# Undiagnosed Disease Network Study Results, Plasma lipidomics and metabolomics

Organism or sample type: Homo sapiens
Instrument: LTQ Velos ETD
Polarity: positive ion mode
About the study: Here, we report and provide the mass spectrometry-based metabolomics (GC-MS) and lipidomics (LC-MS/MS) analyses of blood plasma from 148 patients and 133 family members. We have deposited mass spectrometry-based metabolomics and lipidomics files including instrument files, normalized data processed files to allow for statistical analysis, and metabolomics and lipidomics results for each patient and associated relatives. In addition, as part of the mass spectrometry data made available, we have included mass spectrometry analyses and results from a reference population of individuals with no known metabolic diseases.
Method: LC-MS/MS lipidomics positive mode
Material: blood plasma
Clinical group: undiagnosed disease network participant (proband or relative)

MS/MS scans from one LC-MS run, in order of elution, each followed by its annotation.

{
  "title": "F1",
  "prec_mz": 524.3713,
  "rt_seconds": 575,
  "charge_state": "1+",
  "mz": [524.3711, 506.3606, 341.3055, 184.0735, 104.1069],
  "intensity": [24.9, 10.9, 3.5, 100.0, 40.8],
  "ion": ["C26H55NO7P+ (precursor)", "C26H53NO6P+ (loss of H2O)", "", "C5H15NO4P+", "C5H14NO+"]
}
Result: Level 3: LPC 18:0 | C26H54NO7P | [M+H]+.

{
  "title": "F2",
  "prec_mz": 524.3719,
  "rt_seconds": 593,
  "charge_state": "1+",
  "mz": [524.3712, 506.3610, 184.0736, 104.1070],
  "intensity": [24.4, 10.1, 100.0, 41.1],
  "ion": ["C26H55NO7P+ (precursor)", "C26H53NO6P+ (loss of H2O)", "C5H15NO4P+", "C5H14NO+"]
}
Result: Fragments are those of a lysophosphatidylcholine. Mass fits LPC 18:0, C26H54NO7P, as [M+H]+.

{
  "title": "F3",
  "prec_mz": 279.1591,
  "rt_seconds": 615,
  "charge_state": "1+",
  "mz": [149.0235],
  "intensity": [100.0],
  "ion": ["C8H5O3+"]
}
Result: C16H23O4+; most likely C16H22O4 as [M+H]+. No structure assigned.
Structure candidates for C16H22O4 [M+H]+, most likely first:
0.30 Dibutyl phthalate, CCCCOC(=O)c1ccccc1C(=O)OCCCC
0.07 Octyl hydrogen phthalate, CCCCCCCCOC(=O)c1ccccc1C(=O)O
0.05 Diisobutyl phthalate, CC(C)COC(=O)c1ccccc1C(=O)OCC(C)C
0.58 other

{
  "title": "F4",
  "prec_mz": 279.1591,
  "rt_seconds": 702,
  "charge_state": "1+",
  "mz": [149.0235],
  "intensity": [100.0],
  "ion": ["C8H5O3+"]
}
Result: C16H23O4+; most likely C16H22O4 as [M+H]+. No structure assigned. Likely class: Benzene and substituted derivatives.
Structure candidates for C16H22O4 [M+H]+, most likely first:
0.30 Dibutyl phthalate, CCCCOC(=O)c1ccccc1C(=O)OCCCC
0.05 Diisobutyl phthalate, CC(C)COC(=O)c1ccccc1C(=O)OCC(C)C
0.04 Octyl hydrogen phthalate, CCCCCCCCOC(=O)c1ccccc1C(=O)O
0.61 other

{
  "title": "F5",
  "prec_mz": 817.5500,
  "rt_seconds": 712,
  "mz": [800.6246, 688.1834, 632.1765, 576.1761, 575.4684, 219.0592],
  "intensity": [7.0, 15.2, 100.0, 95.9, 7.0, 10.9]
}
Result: No confident match or formula.

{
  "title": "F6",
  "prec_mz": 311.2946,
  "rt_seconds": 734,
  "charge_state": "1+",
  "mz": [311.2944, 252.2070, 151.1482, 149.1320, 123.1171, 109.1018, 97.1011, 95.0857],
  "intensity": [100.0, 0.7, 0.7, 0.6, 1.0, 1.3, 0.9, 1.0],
  "ion": ["C20H39O2+ (precursor)", "", "C11H19+", "C11H17+", "C9H15+", "C8H13+", "C7H13+", "C7H11+"]
}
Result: Composition C20H39O2+; not identified further.
Structure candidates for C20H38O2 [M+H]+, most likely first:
0.16 CC(CCO)CCC1(C)C(C)CCC2(C)C1CCCC2(C)O
0.06 ethenyl octadecanoate, C=COC(=O)CCCCCCCCCCCCCCCCC
0.78 other

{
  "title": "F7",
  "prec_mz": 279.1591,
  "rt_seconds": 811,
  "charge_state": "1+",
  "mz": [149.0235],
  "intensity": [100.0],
  "ion": ["C8H5O3+"]
}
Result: C16H23O4+; most likely C16H22O4 as [M+H]+. No structure assigned. Likely class: Benzene and substituted derivatives.
Structure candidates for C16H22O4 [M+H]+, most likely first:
0.30 Dibutyl phthalate, CCCCOC(=O)c1ccccc1C(=O)OCCCC
0.06 Octyl hydrogen phthalate, CCCCCCCCOC(=O)c1ccccc1C(=O)O
0.04 Diisobutyl phthalate, CC(C)COC(=O)c1ccccc1C(=O)OCC(C)C
0.60 other

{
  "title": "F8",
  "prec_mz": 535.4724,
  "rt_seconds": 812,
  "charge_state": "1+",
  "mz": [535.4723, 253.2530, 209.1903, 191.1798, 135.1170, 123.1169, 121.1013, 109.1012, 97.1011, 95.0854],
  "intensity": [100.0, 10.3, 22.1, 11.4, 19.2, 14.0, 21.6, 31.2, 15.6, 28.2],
  "ion": ["C34H63O4+ (precursor)", "C17H33O+", "C14H25O+", "C14H23+", "C10H15+", "C9H15+", "C9H13+", "C8H13+", "C7H13+", "C7H11+"]
}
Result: Composition C34H63O4+; not identified further. Likely class: Glycerolipids.

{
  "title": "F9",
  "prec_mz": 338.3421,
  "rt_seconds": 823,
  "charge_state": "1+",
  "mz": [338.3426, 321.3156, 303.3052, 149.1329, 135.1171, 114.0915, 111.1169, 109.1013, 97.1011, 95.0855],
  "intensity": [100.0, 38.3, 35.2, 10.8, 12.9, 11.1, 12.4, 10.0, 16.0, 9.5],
  "ion": ["C22H44NO+ (precursor)", "C22H41O+ (loss of NH3)", "C22H39+ (loss of H2O + NH3)", "C11H17+", "C10H15+", "C6H12NO+", "C8H15+", "C8H13+", "C7H13+", ""]
}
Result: C22H43NO, seen as [M+H]+: FA 22:1 amide.

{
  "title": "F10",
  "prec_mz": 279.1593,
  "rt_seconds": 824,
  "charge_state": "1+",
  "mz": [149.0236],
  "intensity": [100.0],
  "ion": ["C8H5O3+"]
}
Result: C16H23O4+; most likely C16H22O4 as [M+H]+. No structure assigned. Likely class: Benzene and substituted derivatives.
Structure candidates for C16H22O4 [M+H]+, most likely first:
0.30 Dibutyl phthalate, CCCCOC(=O)c1ccccc1C(=O)OCCCC
0.05 Octyl hydrogen phthalate, CCCCCCCCOC(=O)c1ccccc1C(=O)O
0.04 Diisobutyl phthalate, CC(C)COC(=O)c1ccccc1C(=O)OCC(C)C
0.61 other

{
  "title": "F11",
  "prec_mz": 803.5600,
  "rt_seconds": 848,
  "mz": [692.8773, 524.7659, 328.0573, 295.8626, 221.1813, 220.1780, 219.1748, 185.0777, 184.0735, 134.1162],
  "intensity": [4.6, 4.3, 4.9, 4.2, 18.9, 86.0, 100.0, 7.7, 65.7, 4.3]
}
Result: Unknown.

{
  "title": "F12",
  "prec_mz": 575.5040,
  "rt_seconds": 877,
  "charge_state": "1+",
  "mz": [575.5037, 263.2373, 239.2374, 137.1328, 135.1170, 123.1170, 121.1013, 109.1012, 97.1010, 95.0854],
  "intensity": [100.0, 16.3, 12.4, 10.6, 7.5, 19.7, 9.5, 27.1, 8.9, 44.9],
  "ion": ["C37H67O4+ (precursor)", "C18H31O+", "C16H31O+", "C10H17+", "C10H15+", "C9H15+", "C9H13+", "C8H13+", "C7H13+", "C7H11+"]
}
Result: Composition C37H67O4+; not identified further. Likely class: Glycerolipids.

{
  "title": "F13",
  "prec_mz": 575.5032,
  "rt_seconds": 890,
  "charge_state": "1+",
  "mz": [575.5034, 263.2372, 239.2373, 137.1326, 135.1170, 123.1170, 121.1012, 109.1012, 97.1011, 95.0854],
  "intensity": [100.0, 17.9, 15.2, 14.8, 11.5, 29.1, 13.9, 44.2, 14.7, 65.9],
  "ion": ["C37H67O4+ (precursor)", "C18H31O+", "C16H31O+", "C10H17+", "C10H15+", "C9H15+", "C9H13+", "C8H13+", "C7H13+", "C7H11+"]
}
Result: Composition C37H67O4+; not identified further.

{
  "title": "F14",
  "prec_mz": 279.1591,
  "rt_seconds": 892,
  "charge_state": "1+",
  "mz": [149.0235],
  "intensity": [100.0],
  "ion": ["C8H5O3+"]
}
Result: C16H23O4+; most likely C16H22O4 as [M+H]+. No structure assigned. Likely class: Benzene and substituted derivatives.
Structure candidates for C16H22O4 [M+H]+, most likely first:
0.30 Dibutyl phthalate, CCCCOC(=O)c1ccccc1C(=O)OCCCC
0.04 Octyl hydrogen phthalate, CCCCCCCCOC(=O)c1ccccc1C(=O)O
0.04 Diisobutyl phthalate, CC(C)COC(=O)c1ccccc1C(=O)OCC(C)C
0.62 other

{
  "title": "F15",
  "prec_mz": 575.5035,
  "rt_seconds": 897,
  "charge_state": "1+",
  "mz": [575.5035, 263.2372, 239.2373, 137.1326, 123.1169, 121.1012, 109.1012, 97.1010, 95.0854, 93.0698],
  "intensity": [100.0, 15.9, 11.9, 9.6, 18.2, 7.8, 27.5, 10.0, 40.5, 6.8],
  "ion": ["C37H67O4+ (precursor)", "C18H31O+", "C16H31O+", "C10H17+", "C9H15+", "C9H13+", "C8H13+", "C7H13+", "C7H11+", "C7H9+"]
}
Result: Composition C37H67O4+; not identified further.

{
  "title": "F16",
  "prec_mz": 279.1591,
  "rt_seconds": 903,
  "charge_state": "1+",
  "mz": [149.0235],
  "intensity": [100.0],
  "ion": ["C8H5O3+"]
}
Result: C16H23O4+; most likely C16H22O4 as [M+H]+. No structure assigned.
Structure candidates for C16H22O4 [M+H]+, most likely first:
0.29 Dibutyl phthalate, CCCCOC(=O)c1ccccc1C(=O)OCCCC
0.06 Octyl hydrogen phthalate, CCCCCCCCOC(=O)c1ccccc1C(=O)O
0.06 Diisobutyl phthalate, CC(C)COC(=O)c1ccccc1C(=O)OCC(C)C
0.59 other

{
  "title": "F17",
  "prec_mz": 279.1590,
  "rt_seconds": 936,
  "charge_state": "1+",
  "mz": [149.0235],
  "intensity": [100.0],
  "ion": ["C8H5O3+"]
}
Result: C16H23O4+; most likely C16H22O4 as [M+H]+. No structure assigned. Likely class: Benzene and substituted derivatives.
Structure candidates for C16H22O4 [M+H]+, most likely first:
0.28 Octyl hydrogen phthalate, CCCCCCCCOC(=O)c1ccccc1C(=O)O
0.07 Dibutyl phthalate, CCCCOC(=O)c1ccccc1C(=O)OCCCC
0.06 Diisobutyl phthalate, CC(C)COC(=O)c1ccccc1C(=O)OCC(C)C
0.59 other

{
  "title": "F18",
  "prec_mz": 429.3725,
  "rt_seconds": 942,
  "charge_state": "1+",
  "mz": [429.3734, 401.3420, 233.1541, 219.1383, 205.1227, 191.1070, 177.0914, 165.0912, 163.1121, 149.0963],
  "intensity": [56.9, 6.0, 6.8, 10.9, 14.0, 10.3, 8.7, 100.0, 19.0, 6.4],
  "ion": ["C29H49O2+ (precursor)", "C27H45O2+ (loss of C2H4)", "C15H21O2+", "C14H19O2+", "C13H17O2+", "C12H15O2+", "C11H13O2+", "C10H13O2+", "C11H15O+", "C10H13O+"]
}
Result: Composition C29H49O2+; not identified further.

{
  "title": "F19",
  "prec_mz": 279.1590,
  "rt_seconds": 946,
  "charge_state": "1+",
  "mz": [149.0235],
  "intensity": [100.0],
  "ion": ["C8H5O3+"]
}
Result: C16H23O4+; most likely C16H22O4 as [M+H]+. No structure assigned. Likely class: Benzene and substituted derivatives.
Structure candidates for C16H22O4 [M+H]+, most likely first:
0.30 Dibutyl phthalate, CCCCOC(=O)c1ccccc1C(=O)OCCCC
0.06 Octyl hydrogen phthalate, CCCCCCCCOC(=O)c1ccccc1C(=O)O
0.04 Diisobutyl phthalate, CC(C)COC(=O)c1ccccc1C(=O)OCC(C)C
0.60 other

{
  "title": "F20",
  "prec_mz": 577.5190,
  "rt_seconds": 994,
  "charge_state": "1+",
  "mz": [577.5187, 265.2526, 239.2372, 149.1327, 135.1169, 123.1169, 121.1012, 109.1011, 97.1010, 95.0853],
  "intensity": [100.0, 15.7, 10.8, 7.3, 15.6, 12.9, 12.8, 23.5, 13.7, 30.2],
  "ion": ["C37H69O4+ (precursor)", "C18H33O+", "C16H31O+", "C11H17+", "C10H15+", "C9H15+", "C9H13+", "C8H13+", "C7H13+", "C7H11+"]
}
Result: Composition C37H69O4+; not identified further. Likely class: Glycerolipids.
